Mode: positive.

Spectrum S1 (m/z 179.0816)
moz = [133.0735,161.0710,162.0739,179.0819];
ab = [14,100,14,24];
assignment = ["","C9H9N2O+","","precursor"]
What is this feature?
Ion formula C9H11N2O2+; adduct and structure open. Confidence 0.99. Eluted at 7.4 min.

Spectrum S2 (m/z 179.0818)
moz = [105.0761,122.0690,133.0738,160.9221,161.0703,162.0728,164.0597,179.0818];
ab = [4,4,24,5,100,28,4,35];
assignment = ["","","","","C9H9N2O+","","","precursor"]
Which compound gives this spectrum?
Ion formula C9H11N2O2+; adduct and structure open. Confidence 0.99. Eluted at 7.4 min.

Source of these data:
Listed for the study as a whole: Homo sapiens, environmental samples
MS platform: maXis
Preparation in this study: Skin swabs extracted; C18 reversed-phase LC-MS/MS, positive mode, maXis qTOF.
Material: DEET insect repellent
Method: C18 reversed-phase, positive mode, maXis
Dataset: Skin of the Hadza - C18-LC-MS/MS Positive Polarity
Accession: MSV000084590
